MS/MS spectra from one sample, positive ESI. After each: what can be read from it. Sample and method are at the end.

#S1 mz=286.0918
124.0393 <1000> (C6H6NO2+ (C6H10O5 lost)); 286.0917 <179> (precursor); 80.0501 <39>; 96.0448 <24>
Which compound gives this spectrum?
Ion formula C12H16NO7+; adduct and structure open. Energy setting: 27.5.
Chance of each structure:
Buchananine, O=C(OCC1OC(O)C(O)C(O)C1O)c1cccnc1 as [M+H]+, p=25%
O=CC(O)C(O)C(O)C(O)COC(=O)c1ccncc1 as [M+H]+, p=6%
O=CC(O)C(O)C(O)C(O)COC(=O)c1cccnc1 as [M+H]+, p=5%
N-Glucosylnicotinate, O=C(O)c1ccc[n+](C2OC(CO)C(O)C(O)C2O)c1 as [M]+, p=3%
not listed, p=61%

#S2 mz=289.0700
139.0387 <1000> (C7H7O3+ (C8H6O3 lost)); 135.0439 <771> (C8H7O2+ (C7H6O4 lost)); 123.0441 <449> (C7H7O2+ (C8H6O4 lost)); 111.0443 <193> (C6H7O2+ (C9H6O4 lost)); 151.0388 <185> (C8H7O3+ (C7H6O3 lost)); 163.0387 <143> (C9H7O3+ (C6H6O3 lost))
289.0699 <117> (precursor); 259.0602 <111> (C14H11O5+ (CH2O lost)); 149.0232 <106> (C8H5O3+ (C7H8O3 lost)); 127.0389 <100> (C6H7O3+ (C9H6O3 lost))
Identity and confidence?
Ion C15H13O6+, likely [M+H]+ of C15H12O6; structure open. Energy setting: 27.5.
Chance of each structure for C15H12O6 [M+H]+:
2-(3,4-dihydroxyphenyl)-2H-chromene-3,5,7-triol, OC1=Cc2c(O)cc(O)cc2OC1c1ccc(O)c(O)c1, p=12%
Oc1ccc2c(c1)OC1c3c(O)cc(O)cc3OC2C1O, p=6%
2-(2,6-dihydroxyphenyl)-5,7-dihydroxy-4H-chromen-3-one, O=C1Cc2c(O)cc(O)cc2OC1c1c(O)cccc1O, p=5%
not listed, p=77%

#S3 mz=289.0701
135.0439 <1000> (C8H7O2+ (C7H6O4 lost)); 123.0441 <548> (C7H7O2+ (C8H6O4 lost)); 139.0387 <441> (C7H7O3+ (C8H6O3 lost)); 111.0442 <257> (C6H7O2+ (C9H6O4 lost)); 151.0387 <217> (C8H7O3+ (C7H6O3 lost)); 127.0390 <182> (C6H7O3+ (C9H6O3 lost))
163.0388 <172> (C9H7O3+ (C6H6O3 lost)); 259.0598 <155> (C14H11O5+ (CH2O lost)); 149.0232 <151> (C8H5O3+ (C7H8O3 lost)); 231.0646 <117> (C13H11O4+ (C2H2O2 lost))
Annotation?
Ion C15H13O6+, likely [M+H]+ of C15H12O6; structure open. Energy setting: 27.5.
Chance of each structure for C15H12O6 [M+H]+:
2-(3,4-dihydroxyphenyl)-2H-chromene-3,5,7-triol, OC1=Cc2c(O)cc(O)cc2OC1c1ccc(O)c(O)c1, p=11%
O=C1Oc2cc(O)cc(O)c2CC1c1ccc(O)cc1O, p=3%
2-(2,6-dihydroxyphenyl)-5,7-dihydroxy-4H-chromen-3-one, O=C1Cc2c(O)cc(O)cc2OC1c1c(O)cccc1O, p=3%
not listed, p=83%

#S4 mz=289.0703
123.0441 <1000> (C7H7O2+ (C8H6O4 lost)); 243.0651 <879> (C14H11O4+ (CH2O2 lost)); 149.0232 <768> (C8H5O3+ (C7H8O3 lost)); 215.0700 <690> (C13H11O3+ (C2H2O3 lost)); 135.0440 <541> (C8H7O2+ (C7H6O4 lost)); 153.0181 <421> (C7H5O4+ (C8H8O2 lost))
107.0494 <413> (C7H7O+ (C8H6O5 lost)); 139.0388 <334> (C7H7O3+ (C8H6O3 lost)); 271.0598 <306> (C15H11O5+ (H2O lost)); 163.0388 <279> (C9H7O3+ (C6H6O3 lost))
Best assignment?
Ion C15H13O6+, likely [M+H]+ of C15H12O6; structure open. Energy setting: 27.5.
Chance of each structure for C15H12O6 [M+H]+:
Maesopsin, O=C1c2c(O)cc(O)cc2OC1(O)Cc1ccc(O)cc1, p=5%
2-hydroxy-2,3-dihydrogenistein, O=C1c2c(O)cc(O)cc2OC(O)C1c1ccc(O)cc1, p=4%
O=C1c2c(O)cc(O)cc2OC(=C2C=CC(O)C=C2)C1O (in silico), p=4%
not listed, p=87%

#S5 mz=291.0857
139.0388 <1000> (C7H7O3+ (C8H8O3 lost)); 123.0441 <690> (C7H7O2+ (C8H8O4 lost)); 147.0437 <230> (C9H7O2+ (C6H8O4 lost)); 165.0545 <126> (C9H9O3+ (C6H6O3 lost)); 161.0597 <79> (C10H9O2+ (C5H6O4 lost)); 119.0492 <74> (C8H7O+ (C7H8O5 lost))
207.0648 <63> (C11H11O4+ (C4H4O2 lost)); 291.0857 <40> (precursor); 111.0442 <36> (C6H7O2+ (C9H8O4 lost)); 95.0498 <35> (C6H7O+ (C9H8O5 lost))
Annotation?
Level 2: epicatechin | C15H14O6 | [M+H]+ | Oc1cc(O)c2c(c1)OC(c1ccc(O)c(O)c1)C(O)C2 The spectrum does not separate it from 3`,4,4`,5,7-Pentahydroxyflavan (Oc1cc(O)c2c(c1)OC(c1ccc(O)c(O)c1)CC2O). Energy setting: 27.5.

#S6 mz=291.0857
139.0388 <1000> (C7H7O3+ (C8H8O3 lost)); 123.0441 <687> (C7H7O2+ (C8H8O4 lost)); 147.0438 <238> (C9H7O2+ (C6H8O4 lost)); 165.0546 <125> (C9H9O3+ (C6H6O3 lost)); 161.0594 <93> (C10H9O2+ (C5H6O4 lost)); 119.0492 <74> (C8H7O+ (C7H8O5 lost))
207.0650 <69> (C11H11O4+ (C4H4O2 lost)); 291.0855 <36> (precursor); 179.0703 <35> (C10H11O3+ (C5H4O3 lost)); 95.0496 <34> (C6H7O+ (C9H8O5 lost))
Identity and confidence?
epicatechin, C15H14O6, [M+H]+, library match (level 2). SMILES Oc1cc(O)c2c(c1)OC(c1ccc(O)c(O)c1)C(O)C2 The spectrum does not separate it from 3`,4,4`,5,7-Pentahydroxyflavan (Oc1cc(O)c2c(c1)OC(c1ccc(O)c(O)c1)CC2O). Energy setting: 27.5.

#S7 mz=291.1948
291.1950 <1000> (precursor); 79.0548 <85> (C6H7+); 55.0550 <84> (C4H7+); 139.0388 <77> (C7H7O3+ (C11H20 lost)); 91.0546 <75> (C7H7+); 105.0702 <66> (C8H9+ (C10H18O3 lost))
93.0703 <64> (C7H9+ (C11H18O3 lost)); 81.0705 <63> (C6H9+); 119.0856 <60> (C9H11+ (C9H16O3 lost)); 123.0440 <57> (C7H7O2+ (C11H20O lost))
Identity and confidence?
Ion formula C18H27O3+; adduct and structure open. Energy setting: 27.5.

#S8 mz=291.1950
151.0752 <1000> (C9H11O2+ (C9H16O lost)); 207.1378 <645> (C13H19O2+ (C5H8O lost)); 291.1950 <355> (precursor); 123.0805 <347> (C8H11O+ (C10H16O2 lost)); 139.0388 <333> (C7H7O3+ (C11H20 lost)); 189.1272 <272> (C13H17O+ (C5H10O2 lost))
123.0442 <258> (C7H7O2+ (C11H20O lost)); 111.0806 <214> (C7H11O+ (C11H16O2 lost)); 95.0860 <127> (C7H11+ (C11H16O3 lost)); 197.1169 <125> (C11H17O3+ (C7H10 lost))
Annotation?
Ion formula C18H27O3+; adduct and structure open. Energy setting: 27.5.

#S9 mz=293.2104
81.0704 <1000> (C6H9+); 67.0549 <964> (C5H7+); 105.0701 <942> (C8H9+ (C10H20O3 lost)); 95.0858 <699> (C7H11+ (C11H18O3 lost)); 275.2003 <694> (C18H27O2+ (H2O lost)); 91.0547 <680> (C7H7+)
69.0705 <676> (C5H9+); 79.0548 <626> (C6H7+); 93.0703 <609> (C7H9+); 119.0856 <569> (C9H11+ (C9H18O3 lost))
Best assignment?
Ion formula C18H29O3+; adduct and structure open. Energy setting: 27.5.

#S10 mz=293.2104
275.2002 <1000> (C18H27O2+ (H2O lost)); 81.0704 <340> (C6H9+); 67.0549 <284> (C5H7+); 293.2102 <281> (precursor); 105.0701 <257> (C8H9+ (C10H20O3 lost)); 69.0705 <242> (C5H9+)
93.0703 <237> (C7H9+); 79.0548 <197> (C6H7+); 91.0546 <195> (C7H7+); 95.0859 <191> (C7H11+ (C11H18O3 lost))
What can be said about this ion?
Ion C18H29O3+, likely [M+H]+ of C18H28O3; structure open. Energy setting: 27.5.

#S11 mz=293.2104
81.0704 <1000> (C6H9+); 275.2003 <654> (C18H27O2+ (H2O lost)); 67.0549 <471> (C5H7+); 79.0549 <454> (C6H7+); 137.0596 <438> (C8H9O2+ (C10H20O lost)); 105.0702 <386> (C8H9+ (C10H20O3 lost))
293.2105 <384> (precursor); 91.0547 <373> (C7H7+); 119.0857 <344> (C9H11+ (C9H18O3 lost)); 95.0860 <340> (C7H11+ (C11H18O3 lost))
Which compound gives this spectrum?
Ion formula C18H29O3+; adduct and structure open. Energy setting: 27.5.

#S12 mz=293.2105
275.2002 <1000> (C18H27O2+ (H2O lost)); 93.0702 <615> (C7H9+); 219.1742 <549> (C15H23O+ (C3H6O2 lost)); 91.0546 <508> (C7H7+); 79.0548 <469> (C6H7+); 105.0702 <444> (C8H9+ (C10H20O3 lost))
107.0856 <431> (C8H11+ (C10H18O3 lost)); 81.0705 <426> (C6H9+); 67.0549 <417> (C5H7+); 119.0855 <366> (C9H11+ (C9H18O3 lost))
Annotation?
Ion formula C18H29O3+; adduct and structure open. Energy setting: 27.5.

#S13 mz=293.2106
275.2003 <1000> (C18H27O2+ (H2O lost)); 149.0959 <935> (C10H13O+ (C8H16O2 lost)); 79.0548 <787> (C6H7+); 107.0857 <605> (C8H11+ (C10H18O3 lost)); 55.0550 <593> (C4H7+); 107.0493 <456> (C7H7O+ (C11H22O2 lost))
67.0549 <425> (C5H7+); 125.0962 <381> (C8H13O+ (C10H16O2 lost)); 93.0703 <378> (C7H9+); 81.0705 <368> (C6H9+)
What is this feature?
Ion formula C18H29O3+; adduct and structure open. Energy setting: 27.5.

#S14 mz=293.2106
137.0595 <1000> (C8H9O2+ (C10H20O lost)); 275.2001 <574> (C18H27O2+ (H2O lost)); 107.0858 <429> (C8H11+ (C10H18O3 lost)); 79.0548 <283> (C6H7+); 67.0549 <210> (C5H7+); 105.0701 <205> (C8H9+ (C10H20O3 lost))
93.0703 <200> (C7H9+); 81.0705 <198> (C6H9+); 55.0550 <187> (C4H7+); 91.0546 <170> (C7H7+)
Best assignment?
Ion formula C18H29O3+; adduct and structure open. Energy setting: 27.5.

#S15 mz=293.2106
81.0704 <1000> (C6H9+); 95.0859 <840> (C7H11+ (C11H18O3 lost)); 275.2001 <544> (C18H27O2+ (H2O lost)); 109.1014 <520> (C8H13+ (C10H16O3 lost)); 67.0549 <511> (C5H7+); 69.0705 <472> (C5H9+)
107.0858 <452> (C8H11+ (C10H18O3 lost)); 85.0289 <417> (C4H5O2+); 93.0703 <397> (C7H9+); 55.0550 <365> (C4H7+)
Annotation?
Ion formula C18H29O3+; adduct and structure open. Energy setting: 27.5.

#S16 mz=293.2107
69.0706 <1000> (C5H9+); 81.0704 <985> (C6H9+); 275.2001 <641> (C18H27O2+ (H2O lost)); 293.2108 <604> (precursor); 67.0549 <540> (C5H7+); 197.0725 <533>
79.0548 <441> (C6H7+); 119.0856 <406> (C9H11+ (C9H18O3 lost)); 93.0703 <405> (C7H9+); 105.0702 <404> (C8H9+ (C10H20O3 lost))
Which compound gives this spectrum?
Ion formula C18H29O3+; adduct and structure open. Energy setting: 27.5.

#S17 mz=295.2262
277.2159 <1000> (C18H29O2+ (H2O lost)); 81.0705 <786> (C6H9+); 151.1117 <761> (C10H15O+ (C8H16O2 lost)); 81.0341 <747> (C5H5O+); 67.0549 <689> (C5H7+); 95.0495 <490> (C6H7O+)
69.0706 <485> (C5H9+); 93.0703 <441> (C7H9+); 55.0550 <429> (C4H7+); 79.0547 <408> (C6H7+)
What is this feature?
Ion C18H31O3+, likely [M+H]+ of C18H30O3; structure open. Energy setting: 27.5.

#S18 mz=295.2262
179.1428 <1000> (C12H19O+ (C6H12O2 lost)); 93.0703 <641> (C7H9+); 81.0704 <556> (C6H9+); 79.0547 <486> (C6H7+); 71.0862 <475> (C5H11+); 67.0549 <392> (C5H7+)
135.1168 <390> (C10H15+ (C8H16O3 lost)); 277.2161 <375> (C18H29O2+ (H2O lost)); 95.0859 <371> (C7H11+); 99.0807 <357> (C6H11O+ (C12H20O2 lost))
Annotation?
Ion C18H31O3+, likely [M+H]+ of C18H30O3; structure open. Energy setting: 27.5.

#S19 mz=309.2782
81.0704 <1000> (C6H9+); 95.0859 <952> (C7H11+); 69.0706 <749> (C5H9+); 111.0806 <474> (C7H11O+ (C13H26O lost)); 109.1014 <452> (C8H13+); 67.0549 <419> (C5H7+)
93.0703 <384> (C7H9+); 83.0860 <371> (C6H11+); 107.0858 <369> (C8H11+); 55.0550 <359> (C4H7+)
Best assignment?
Ion formula C20H37O2+; adduct and structure open. Energy setting: 27.5.

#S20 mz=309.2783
81.0704 <1000> (C6H9+); 95.0859 <801> (C7H11+); 109.1015 <460> (C8H13+); 69.0706 <355> (C5H9+); 67.0550 <342> (C5H7+); 123.1168 <284> (C9H15+ (C11H22O2 lost))
309.2792 <279> (precursor); 55.0550 <230> (C4H7+); 107.0858 <227> (C8H11+); 71.0497 <220> (C4H7O+)
What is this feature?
Ion formula C20H37O2+; adduct and structure open. Class: Fatty Acyls. Energy setting: 27.5.

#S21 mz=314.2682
314.2683 <1000> (precursor); 296.2580 <279> (C18H34NO2+ (H2O lost)); 278.2474 <217> (C18H32NO+ (2 H2O lost)); 67.0549 <59> (C5H7+); 81.0704 <53> (C6H9+); 122.0964 <49> (C8H12N+ (C10H24O3 lost))
96.0812 <42> (C6H10N+); 94.0654 <39> (C6H8N+); 108.0810 <39> (C7H10N+); 70.0658 <36> (C4H8N+)
Annotation?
Ion C18H36NO3+, likely [M+H]+ of C18H35NO3; structure open. Energy setting: 27.5.

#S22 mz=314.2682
314.2682 <1000> (precursor); 278.2472 <168> (C18H32NO+ (2 H2O lost)); 296.2580 <145> (C18H34NO2+ (H2O lost)); 96.0812 <46> (C6H10N+); 70.0658 <38> (C4H8N+); 260.2371 <37> (C18H30N+ (3 H2O lost))
67.0548 <36> (C5H7+); 81.0705 <34> (C6H9+); 69.0705 <31> (C5H9+); 108.0808 <29> (C7H10N+)
Identity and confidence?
Ion C18H36NO3+, likely [M+H]+ of C18H35NO3; structure open. Energy setting: 27.5.

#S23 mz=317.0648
317.0651 <1000> (precursor); 302.0415 <256> (C15H10O7+•); 153.0180 <199> (C7H5O4+ (C9H8O3 lost)); 274.0469 <85> (C14H10O6+•); 285.0392 <66> (C15H9O6+ (CH4O lost)); 229.0492 <53> (C13H9O4+ (C3H4O3 lost))
273.0389 <44> (C14H9O6+ (C2H4O lost)); 257.0439 <42> (C14H9O5+ (C2H4O2 lost)); 228.0412 <40> (C13H8O4+•); 245.0439 <38> (C13H9O5+ (C3H4O2 lost))
Which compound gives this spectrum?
Ion formula C16H13O7+; adduct and structure open. Energy setting: 27.5.

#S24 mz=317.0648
317.0649 <1000> (precursor); 302.0416 <226> (C15H10O7+•); 153.0179 <191> (C7H5O4+ (C9H8O3 lost)); 285.0388 <81> (C15H9O6+ (CH4O lost)); 229.0491 <79> (C13H9O4+ (C3H4O3 lost)); 274.0466 <69> (C14H10O6+•)
257.0437 <56> (C14H9O5+ (C2H4O2 lost)); 245.0439 <41> (C13H9O5+ (C3H4O2 lost)); 217.0493 <38> (C12H9O4+ (C4H4O3 lost)); 246.0520 <37> (C13H10O5+•)
Identity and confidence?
Ion formula C16H13O7+; adduct and structure open. Energy setting: 27.5.

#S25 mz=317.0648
317.0649 <1000> (precursor); 302.0415 <237> (C15H10O7+•); 153.0179 <226> (C7H5O4+ (C9H8O3 lost)); 274.0467 <84> (C14H10O6+•); 229.0490 <72> (C13H9O4+ (C3H4O3 lost)); 285.0388 <71> (C15H9O6+ (CH4O lost))
245.0440 <59> (C13H9O5+ (C3H4O2 lost)); 228.0412 <52> (C13H8O4+•); 92.0260 <48> (C6H4O+•); 217.0490 <48> (C12H9O4+ (C4H4O3 lost))
Which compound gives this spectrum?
Ion formula C16H13O7+; adduct and structure open. Energy setting: 27.5.

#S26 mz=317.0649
317.0651 <1000> (precursor); 302.0417 <220> (C15H10O7+•); 153.0181 <187> (C7H5O4+ (C9H8O3 lost)); 285.0390 <81> (C15H9O6+ (CH4O lost)); 274.0468 <77> (C14H10O6+•); 229.0493 <73> (C13H9O4+ (C3H4O3 lost))
257.0443 <48> (C14H9O5+ (C2H4O2 lost)); 245.0445 <42> (C13H9O5+ (C3H4O2 lost)); 92.0261 <39> (C6H4O+•); 228.0414 <39> (C13H8O4+•)
What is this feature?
Ion formula C16H13O7+; adduct and structure open. Energy setting: 27.5.

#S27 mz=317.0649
317.0650 <1000> (precursor); 302.0416 <298> (C15H10O7+•); 153.0180 <289> (C7H5O4+ (C9H8O3 lost)); 274.0466 <90> (C14H10O6+•); 229.0491 <78> (C13H9O4+ (C3H4O3 lost)); 285.0389 <78> (C15H9O6+ (CH4O lost))
217.0490 <61> (C12H9O4+ (C4H4O3 lost)); 245.0442 <60> (C13H9O5+ (C3H4O2 lost)); 228.0411 <56> (C13H8O4+•); 92.0261 <55> (C6H4O+•)
Which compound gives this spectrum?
Ion formula C16H13O7+; adduct and structure open. Energy setting: 27.5.

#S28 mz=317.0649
317.0650 <1000> (precursor); 302.0416 <213> (C15H10O7+•); 153.0180 <183> (C7H5O4+ (C9H8O3 lost)); 274.0466 <69> (C14H10O6+•); 229.0492 <52> (C13H9O4+ (C3H4O3 lost)); 285.0390 <49> (C15H9O6+ (CH4O lost))
245.0439 <43> (C13H9O5+ (C3H4O2 lost)); 228.0414 <41> (C13H8O4+•); 93.0338 <36> (C6H5O+); 246.0517 <36> (C13H10O5+•)
What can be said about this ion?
Ion formula C16H13O7+; adduct and structure open. Energy setting: 27.5.

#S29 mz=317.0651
317.0651 <1000> (precursor); 302.0417 <223> (C15H10O7+•); 153.0180 <182> (C7H5O4+ (C9H8O3 lost)); 274.0468 <74> (C14H10O6+•); 285.0389 <51> (C15H9O6+ (CH4O lost)); 229.0495 <50> (C13H9O4+ (C3H4O3 lost))
245.0441 <42> (C13H9O5+ (C3H4O2 lost)); 228.0414 <40> (C13H8O4+•); 246.0519 <33> (C13H10O5+•); 92.0261 <32> (C6H4O+•)
Identity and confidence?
Ion formula C16H13O7+; adduct and structure open. Energy setting: 27.5.

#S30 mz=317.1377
317.1376 <1000> (precursor); 159.0802 <724> (C11H11O+ (C7H10O4 lost)); 256.0624 <422>; 121.0284 <350> (C7H5O2+ (C11H16O3 lost)); 81.0340 <306> (C5H5O+); 131.0854 <304> (C10H11+ (C8H10O5 lost))
302.0410 <267>; 153.0180 <259> (C7H5O4+ (C11H16O lost)); 253.1217 <243> (C17H17O2+ (CH2O2 + H2O lost)); 235.1114 <233> (C17H15O+ (CH6O4 lost))
Which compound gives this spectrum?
Ion C18H21O5+, likely [M+H]+ of C18H20O5; structure open. Energy setting: 27.5.
Chance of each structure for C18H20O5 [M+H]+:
5beta-Hydroxy-cis-dehydrocrotonin, CC1CCC2(O)C=CC(=O)CC2C12CC(c1ccoc1)OC2=O, p=14%
CC12CC(c3ccoc3)OC(=O)C1CCC1C(=O)C=CC(O)C12 (in silico), p=12%
not listed, p=74%

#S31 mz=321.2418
303.2314 <1000> (C20H31O2+ (H2O lost)); 81.0704 <604> (C6H9+); 135.1167 <571> (C10H15+ (C10H18O3 lost)); 107.0857 <500> (C8H11+); 121.1012 <478> (C9H13+); 95.0858 <439> (C7H11+)
93.0703 <418> (C7H9+); 109.1013 <394> (C8H13+); 175.1115 <385> (C12H15O+ (C8H18O2 lost)); 285.2207 <346> (C20H29O+ (2 H2O lost))
Best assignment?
Ion formula C20H33O3+; adduct and structure open. Energy setting: 27.5.

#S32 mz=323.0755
155.0337 <1000> (C7H7O4+ (C8H8O4 lost)); 123.0441 <830> (C7H7O2+); 139.0389 <308> (C7H7O3+ (C8H8O5 lost)); 124.0520 <246> (C7H8O2+•); 152.0466 <163> (C8H8O3+•); 163.0393 <119> (C9H7O3+ (C6H8O5 lost))
147.0440 <113> (C9H7O2+ (C6H8O6 lost)); 68.9979 <88> (C3HO2+); 137.0229 <73> (C7H5O3+ (C8H10O5 lost)); 305.0644 <69> (C15H13O7+ (H2O lost))
Annotation?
Ion C15H15O8+, likely [M+H]+ of C15H14O8; structure open. Class: Flavonoids. Energy setting: 27.5.

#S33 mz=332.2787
72.0450 <1000> (C3H6NO+); 314.2682 <389> (C18H36NO3+ (H2O lost)); 268.2632 <305> (C17H34NO+ (CH2O2 + H2O lost)); 296.2580 <284> (C18H34NO2+ (2 H2O lost)); 60.0452 <259> (C2H6NO+); 84.0449 <169> (C4H6NO+)
69.0705 <151> (C5H9+); 251.2370 <138> (C17H31O+ (CH7NO3 lost)); 83.0861 <128> (C6H11+); 85.0288 <123> (C4H5O2+)
Which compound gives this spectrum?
Ion formula C18H38NO4+; adduct and structure open. Energy setting: 27.5.

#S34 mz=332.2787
332.2788 <1000> (precursor); 314.2683 <693> (C18H36NO3+ (H2O lost)); 254.2473 <492> (C16H32NO+ (C2H6O3 lost)); 60.0451 <274> (C2H6NO+); 132.0653 <171> (C5H10NO3+); 296.2574 <99> (C18H34NO2+ (2 H2O lost))
69.0706 <74> (C5H9+); 55.0549 <72> (C4H7+); 278.2463 <65>; 82.0656 <62> (C5H8N+)
What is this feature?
Ion C18H38NO4+, likely [M+H]+ of C18H37NO4; structure open. Energy setting: 27.5.

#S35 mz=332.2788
332.2789 <1000> (precursor); 314.2684 <279> (C18H36NO3+ (H2O lost)); 60.0451 <248> (C2H6NO+); 296.2580 <174> (C18H34NO2+ (2 H2O lost)); 80.0500 <109> (C5H6N+); 278.2474 <90> (C18H32NO+ (3 H2O lost))
81.0705 <63> (C6H9+); 95.0859 <59> (C7H11+); 69.0706 <56> (C5H9+); 55.0550 <55> (C4H7+)
What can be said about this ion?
Ion C18H38NO4+, likely [M+H]+ of C18H37NO4; structure open. Energy setting: 27.5.

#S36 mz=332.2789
332.2789 <1000> (precursor); 314.2684 <377> (C18H36NO3+ (H2O lost)); 60.0452 <241> (C2H6NO+); 296.2580 <177> (C18H34NO2+ (2 H2O lost)); 80.0500 <119> (C5H6N+); 81.0704 <65> (C6H9+)
95.0859 <62> (C7H11+); 278.2471 <61> (C18H32NO+ (3 H2O lost)); 69.0706 <60> (C5H9+); 94.0655 <60> (C6H8N+)
Annotation?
Ion C18H38NO4+, likely [M+H]+ of C18H37NO4; structure open. Energy setting: 27.5.

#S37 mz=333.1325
161.0959 <1000> (C11H13O+ (C7H8O5 lost)); 109.0286 <857> (C6H5O2+); 315.1256 <785>; 159.0802 <628> (C11H11O+ (C7H10O5 lost)); 206.0936 <512> (C12H14O3+•); 81.0340 <483> (C5H5O+)
269.1169 <403> (C17H17O3+ (CH2O2 + H2O lost)); 180.0651 <375>; 297.1128 <375> (C18H17O4+ (2 H2O lost)); 251.1066 <372> (C17H15O2+ (CH6O4 lost))
What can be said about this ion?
Ion C18H21O6+, likely [M+H]+ of C18H20O6; structure open. Energy setting: 27.5.

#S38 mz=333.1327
161.0959 <1000> (C11H13O+ (C7H8O5 lost)); 315.1223 <892> (C18H19O5+ (H2O lost)); 109.0286 <786> (C6H5O2+); 159.0803 <645> (C11H11O+ (C7H10O5 lost)); 153.1273 <515> (C10H17O+ (C8H4O5 lost)); 81.0340 <503> (C5H5O+)
85.0289 <453> (C4H5O2+); 206.0936 <423> (C12H14O3+•); 131.0855 <405> (C10H11+); 297.1114 <400> (C18H17O4+ (2 H2O lost))
Annotation?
Ion formula C18H21O6+; adduct and structure open. Energy setting: 27.5.

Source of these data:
Source given for the study: Dioscorea bulbifera
MS platform: Q Exactive
Study: Reference metabolome of Dioscorea bulbifera, several tissues, redundant spectra removed
